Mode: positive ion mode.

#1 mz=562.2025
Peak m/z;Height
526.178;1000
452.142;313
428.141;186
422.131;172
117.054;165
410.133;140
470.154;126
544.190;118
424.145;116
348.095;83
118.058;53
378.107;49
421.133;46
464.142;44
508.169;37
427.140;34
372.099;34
C25H27F3N7O5+ fits the precursor and fragments; [M+H]+ of C25H26F3N7O5. Structure not assigned. Retention 326 s.
Peaks: 117.054 = C5H9O3+ | 421.133 = C19H19F2N4O5+ | 464.142 = C22H21F3N3O5+ loss of C3H6N4 | 526.178 = C25H23F3N7O3+ loss of 2 H2O | 544.190 = C25H25F3N7O4+ loss of H2O

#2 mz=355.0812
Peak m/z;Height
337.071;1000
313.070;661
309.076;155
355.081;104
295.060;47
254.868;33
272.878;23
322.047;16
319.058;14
The ion is C19H15O7+. Retention 327 s.
Peaks: 295.060 = C17H11O5+ loss of C2H4O2 | 309.076 = C18H13O5+ loss of CH2O2 | 313.070 = C17H13O6+ loss of C2H2O | 337.071 = C19H13O6+ loss of H2O | 355.081 = C19H15O7+ precursor

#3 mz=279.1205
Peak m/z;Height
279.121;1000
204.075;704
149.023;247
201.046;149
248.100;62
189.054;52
Ion C13H20NaO5+, likely [M+Na]+ of C13H20O5; structure open. Retention 331 s.
Chance of each structure for C13H20O5 [M+Na]+: 2-[4-(3-Hydroxypropyl)-2-methoxyphenoxy]-1,3-propanediol, COc1cc(CCCO)ccc1OC(CO)CO (29%) | not listed (71%)
Peaks: 149.023 = C8H5O3+ | 204.075 = C10H13NaO3+• | 279.121 = C13H20NaO5+ precursor

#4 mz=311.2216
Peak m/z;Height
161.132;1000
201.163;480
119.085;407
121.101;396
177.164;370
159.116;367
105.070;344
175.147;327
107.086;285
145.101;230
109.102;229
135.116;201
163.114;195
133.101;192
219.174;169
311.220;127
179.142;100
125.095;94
The ion is C18H31O4+. Retention 337 s.
Peaks: 105.070 = C8H9+ | 107.086 = C8H11+ | 109.102 = C8H13+ | 119.085 = C9H11+ | 121.101 = C9H13+ | 125.095 = C8H13O+ | 133.101 = C10H13+ | 135.116 = C10H15+ | 145.101 = C11H13+ | 159.116 = C12H15+ | 161.132 = C12H17+ | 175.147 = C13H19+ | 177.164 = C13H21+ | 179.142 = C12H19O+ | 201.163 = C15H21+ | 219.174 = C15H23O+ loss of C3H8O3 | 311.220 = C18H31O4+ precursor

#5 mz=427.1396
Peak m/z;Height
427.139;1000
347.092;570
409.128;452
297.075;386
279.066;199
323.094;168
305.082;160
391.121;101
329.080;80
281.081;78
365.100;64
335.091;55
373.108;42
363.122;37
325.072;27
The ion is C23H23O8+. Retention 342 s.
Peaks: 279.066 = C17H11O4+ | 281.081 = C17H13O4+ | 297.075 = C17H13O5+ | 305.082 = C19H13O4+ | 329.080 = C21H13O4+ loss of C2H10O4 | 335.091 = C20H15O5+ loss of C3H8O3 | 347.092 = C21H15O5+ loss of C2H8O3 | 363.122 = C22H19O5+ loss of CH2O2 + H2O | 365.100 = C21H17O6+ loss of C2H6O2 | 409.128 = C23H21O7+ loss of H2O | 427.139 = C23H23O8+ precursor

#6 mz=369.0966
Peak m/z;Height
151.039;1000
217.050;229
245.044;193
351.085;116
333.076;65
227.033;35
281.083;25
The ion is C20H17O7+. Retention 348 s.
Peaks: 151.039 = C8H7O3+ | 217.050 = C12H9O4+ | 245.044 = C13H9O5+ | 333.076 = C20H13O5+ loss of 2 H2O | 351.085 = C20H15O6+ loss of H2O

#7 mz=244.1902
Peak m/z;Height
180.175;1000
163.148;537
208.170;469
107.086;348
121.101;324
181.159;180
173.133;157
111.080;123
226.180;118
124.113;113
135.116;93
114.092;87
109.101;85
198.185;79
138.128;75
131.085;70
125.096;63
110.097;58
Ion C13H26NO3+, likely [M+H]+ of C13H25NO3; structure open. Class: Fatty Acyls. Retention 355 s.
Chance of each structure for C13H25NO3 [M+H]+: 13-amino-13-oxotridecanoic acid, NC(=O)CCCCCCCCCCCC(=O)O (in silico) (18%) | 12-(methylamino)-12-oxododecanoic acid, CNC(=O)CCCCCCCCCCC(=O)O (3%) | not listed (79%)
Peaks: 107.086 = C8H11+ | 109.101 = C8H13+ | 110.097 = C7H12N+ | 111.080 = C7H11O+ | 114.092 = C6H12NO+ | 121.101 = C9H13+ | 124.113 = C8H14N+ | 125.096 = C8H13O+ | 131.085 = C10H11+ | 135.116 = C10H15+ | 138.128 = C9H16N+ | 163.148 = C12H19+ loss of CH7NO3 | 173.133 = C13H17+ loss of H9NO3 | 180.175 = C12H22N+ loss of CH2O2 + H2O | 181.159 = C12H21O+ loss of CH5NO2 | 198.185 = C12H24NO+ loss of CH2O2 | 208.170 = C13H22NO+ loss of 2 H2O | 226.180 = C13H24NO2+ loss of H2O

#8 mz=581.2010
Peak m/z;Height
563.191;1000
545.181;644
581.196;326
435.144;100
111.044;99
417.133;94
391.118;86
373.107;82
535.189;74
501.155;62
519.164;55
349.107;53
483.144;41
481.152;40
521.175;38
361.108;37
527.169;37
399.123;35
Ion formula probably C31H33O11+. Retention 356 s.
Peaks: 111.044 = C6H7O2+ | 349.107 = C21H17O5+ | 373.107 = C23H17O5+ | 391.118 = C23H19O6+ | 417.133 = C25H21O6+ | 435.144 = C25H23O7+ | 483.144 = C29H23O7+ loss of C2H10O4 | 501.155 = C29H25O8+ loss of C2H8O3 | 519.164 = C29H27O9+ loss of C2H6O2 | 545.181 = C31H29O9+ loss of 2 H2O | 563.191 = C31H31O10+ loss of H2O | 581.196 = C31H33O11+ precursor

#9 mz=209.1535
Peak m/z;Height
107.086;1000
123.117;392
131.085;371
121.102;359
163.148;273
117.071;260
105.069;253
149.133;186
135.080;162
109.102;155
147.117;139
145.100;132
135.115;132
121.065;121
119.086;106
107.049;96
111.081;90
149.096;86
The ion is C13H21O2+. Retention 364 s.
Chance of each structure: 2-[(E)-non-1-enyl]-2H-furan-5-one, CCCCCCCC=CC1C=CC(=O)O1 as [M+H]+ (6%) | CC(=O)C=CC12OC1(C)CCCC2(C)C as [M+H]+ (4%) | 2-(7-hydroxy-6-methyloctyl)-2H-furan-5-one, CC(O)C(C)CCCCCC1C=CC(=O)O1 as [M+H-H2O]+ (3%) | 2-(6-hydroxy-6-methyloctyl)-2H-furan-5-one, CCC(C)(O)CCCCCC1C=CC(=O)O1 as [M+H-H2O]+ (3%) | not listed (84%)
Peaks: 105.069 = C8H9+ | 107.049 = C7H7O+ | 107.086 = C8H11+ | 111.081 = C7H11O+ loss of C6H10O | 119.086 = C9H11+ loss of C4H10O2 | 121.065 = C8H9O+ loss of C5H12O | 121.102 = C9H13+ loss of C4H8O2 | 123.117 = C9H15+ loss of C4H6O2 | 131.085 = C10H11+ loss of C3H10O2 | 135.080 = C9H11O+ loss of C4H10O | 145.100 = C11H13+ loss of C2H8O2 | 147.117 = C11H15+ loss of C2H6O2 | 149.096 = C10H13O+ loss of C3H8O | 149.133 = C11H17+ loss of C2H4O2 | 163.148 = C12H19+ loss of CH2O2

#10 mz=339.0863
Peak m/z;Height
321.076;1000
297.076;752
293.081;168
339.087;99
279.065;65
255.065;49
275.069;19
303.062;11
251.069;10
[M+H]+ of Rabelomycin (C19H14O6); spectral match. CC1(O)CC(=O)c2c(cc(O)c3c2C(=O)c2cccc(O)c2C3=O)C1 Regioisomers cannot be ruled out by MS2. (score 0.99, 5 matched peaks). Retention 375 s.
Peaks: 255.065 = C15H11O4+ loss of C4H4O2 | 279.065 = C17H11O4+ loss of C2H4O2 | 293.081 = C18H13O4+ loss of CH2O2 | 297.076 = C17H13O5+ loss of C2H2O | 321.076 = C19H13O5+ loss of H2O | 339.087 = C19H15O6+ precursor

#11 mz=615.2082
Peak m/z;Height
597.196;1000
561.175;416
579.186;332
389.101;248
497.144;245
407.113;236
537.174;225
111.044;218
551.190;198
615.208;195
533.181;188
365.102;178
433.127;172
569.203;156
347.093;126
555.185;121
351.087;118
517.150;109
Ion C31H35O13+, likely [M+H]+ of C31H34O13; structure open. Retention 376 s.
Peaks: 111.044 = C6H7O2+ | 351.087 = C20H15O6+ | 365.102 = C21H17O6+ | 389.101 = C23H17O6+ | 407.113 = C23H19O7+ | 433.127 = C25H21O7+ | 497.144 = C26H25O10+ | 517.150 = C29H25O9+ loss of C2H10O4 | 533.181 = C30H29O9+ loss of CH6O4 | 537.174 = C29H29O10+ loss of C2H6O3 | 551.190 = C30H31O10+ loss of CH2O2 + H2O | 555.185 = C29H31O11+ loss of C2H4O2 | 561.175 = C31H29O10+ loss of 3 H2O | 569.203 = C30H33O11+ loss of CH2O2 | 579.186 = C31H31O11+ loss of 2 H2O | 597.196 = C31H33O12+ loss of H2O | 615.208 = C31H35O13+ precursor

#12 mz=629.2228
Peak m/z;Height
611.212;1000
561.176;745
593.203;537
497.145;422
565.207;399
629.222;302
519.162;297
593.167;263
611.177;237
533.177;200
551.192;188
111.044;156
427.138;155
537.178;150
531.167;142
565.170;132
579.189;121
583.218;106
Ion C32H37O13+, likely [M+H]+ of C32H36O13; structure open. Retention 393 s.
Peaks: 111.044 = C6H7O2+ | 427.138 = C23H23O8+ | 497.145 = C26H25O10+ | 551.192 = C30H31O10+ loss of C2H6O3 | 561.176 = C31H29O10+ loss of CH8O3 | 565.170 = C30H29O11+ loss of C2H8O2 | 565.207 = C31H33O10+ loss of CH2O2 + H2O | 583.218 = C31H35O11+ loss of CH2O2 | 593.203 = C32H33O11+ loss of 2 H2O | 611.212 = C32H35O12+ loss of H2O | 629.222 = C32H37O13+ precursor

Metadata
Species: Streptomyces sp. MBT84
Instrument: Shimadzu 9030 QTOF mass spectrometer
Preparation in this study: Agar extracted with ethyl acetate, dissolved in MeOH; Shimadzu Nexera UPLC with HSS C18 column, 0.1% formic acid water/acetonitrile gradient, Shimadzu 9030 QTOF, ESI positive, data-dependent MS/MS.
Dose: 100 µM
Medium: minimal medium agar with 1% glycerol, 0.5% mannitol, 25 mM TES
Time: 5 days
Treatment: catechol
Material: agar culture extract
Study: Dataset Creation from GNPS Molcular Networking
